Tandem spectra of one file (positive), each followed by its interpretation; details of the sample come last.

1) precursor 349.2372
Top: 349.2383 [precursor]. High: 133.1016 [C10H13+] 145.1014 [C11H13+] 313.2157 [C21H29O2+]. Mid: 95.0856 [C7H11+] 105.0700 [C8H9+] 107.0857 [C8H11+] 119.0856 [C9H11+] 121.1016 [C9H13+] 147.1170 [C11H15+] 157.1015 [C12H13+] 159.1164 [C12H15+] 163.1119 175.1116 [C12H15O+] 183.1165 [C14H15+] 211.1480 285.1857 289.1809 295.2061 303.1957 331.1899 331.2279 [C21H31O3+].
Identity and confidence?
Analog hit: pregnenolone | CC(=O)C1CCC2C3CC=C4CC(O)CCC4(C)C3CCC12C | [M+H]+ | delta +31.9898 | +O2. Formula C21H32O4, [M+H]+. The formula is firmer than the structure. Observed at 216 s.

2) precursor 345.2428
Top: 159.1169 [C12H15+] 253.1947 [C19H25+] 327.2314 [C22H31O2+] 345.2428 [precursor]. High: 107.0855 [C8H11+] 119.0857 [C9H11+] 121.1013 [C9H13+] 133.1013 [C10H13+] 147.1169 [C11H15+] 161.1327 [C12H17+] 173.1326 [C13H17+] 271.2056 281.2259 [C21H29+] 299.2367 [C21H31O+] 309.2198. Mid: 93.0701 [C7H9+] 95.0857 [C7H11+] 105.0699 [C8H9+] 109.1013 [C8H13+] 135.1170 [C10H15+] 145.1013 [C11H13+] 328.2361.
What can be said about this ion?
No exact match. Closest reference: 3-alpha-7-beta-12-keto, CC(CCC(=O)O)C1CCC2C3C(O)CC4CC(O)CCC4(C)C3CC(=O)C12C ([M+H-2H2O]+ 371.2581), shifted by -26.0157 (-C2H2). Ion formula C22H33O3+. Treat the relationship as a lead only. Observed at 236 s.

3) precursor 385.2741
Top: 385.2765 [precursor]. High: 95.0857 [C7H11+] 159.1166 [C12H15+] 327.2317 [C22H31O2+] 367.2641 [C25H35O2+]. Mid: 81.0702 [C6H9+] 105.0698 [C8H9+] 107.0853 [C8H11+] 109.1012 [C8H13+] 119.0854 [C9H11+] 121.1010 [C9H13+] 133.1011 [C10H13+] 145.1016 [C11H13+] 147.1169 [C11H15+] 157.1010 [C12H13+] 161.1331 [C12H17+] 171.1173 [C13H15+] 173.1327 [C13H17+] 175.1129 [C12H15O+] 271.2076 285.1841 367.2258.
What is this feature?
Composition C25H37O3+; not identified further. Observed at 280 s.

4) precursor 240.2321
Top: 240.2321 [precursor]. Low: 51.9730 57.0703 [C4H9+] 71.0861 [C5H11+] 95.0859 [C7H11+] 145.1007 183.1739 [C12H23O+].
Which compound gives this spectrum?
Composition C15H30NO+; not identified further. Observed at 295 s.

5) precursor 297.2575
Top: 297.2570 [precursor]. Mid: 81.0701 [C6H9+] 95.0856 [C7H11+] 107.0856 [C8H11+] 109.1013 [C8H13+] 121.1012 [C9H13+] 135.1168 [C10H15+] 145.1020 [C11H13+] 147.1171 [C11H15+] 149.1325 [C11H17+] 159.1169 [C12H15+] 161.1328 [C12H17+] 173.1324 [C13H17+] 187.1483 [C14H19+] 189.1646 [C14H21+] 201.1643 [C15H21+] 227.1793 [C17H23+] 241.1954 [C18H25+]. Low: 119.0858 [C9H11+] 131.0854 [C10H11+] 133.1015 [C10H13+] 215.1801 [C16H23+].
What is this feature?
Composition C22H33+; not identified further. Observed at 308 s.

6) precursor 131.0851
Top: 131.0858 [precursor]. High: 91.0543 [C7H7+]. Mid: 87.0042 88.0045 113.9637 115.0543 [C9H7+] 129.0702. Low: 71.9525 72.9375 76.9869 85.0651 86.0061 88.0764 92.0580 96.0095 97.0097 115.9644 116.0629 [C9H8+•].
Which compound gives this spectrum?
Composition C10H11+; not identified further. Observed at 325 s.

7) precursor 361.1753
Top: 361.1755 [precursor]. Mid: 321.1825 343.1645 [C19H23N2O4+]. Low: 78.9436 95.9646 137.0599 [C8H9O2+] 166.0647 [C12H8N+] 179.8302.
Annotation?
Ion C19H25N2O5+; neutral C19H24N2O5, RDBE 9; structure open. Observed at 355 s.

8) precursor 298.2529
Top: 298.2527 [precursor]. Mid: 211.1480 [C16H19+] 253.1945 [C19H25+]. Low: 71.0855 [C5H11+] 91.9114 107.0854 [C8H11+] 141.8590 195.2276 275.1505.
What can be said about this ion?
Composition C21H32N+; not identified further. Observed at 387 s.

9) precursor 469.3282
Top: 469.3295 [precursor]. High: 155.0104. Mid: 98.9842. Low: 57.0704 [C4H9+] 61.0177 116.9660 119.8454 137.8910 244.2082 275.7051.
What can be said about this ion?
Composition C28H46NaO4+; not identified further. This ion alone may not settle the call. Observed at 411 s.

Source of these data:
Source: Rattus norvegicus
Instrument: Q Exactive
Preparation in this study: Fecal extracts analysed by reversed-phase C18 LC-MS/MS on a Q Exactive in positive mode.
Treatment: prebiotic diet
Material: feces
Setting: chronic disruption of rhythms
Title: ONR Primary - Rat - fecal
Repository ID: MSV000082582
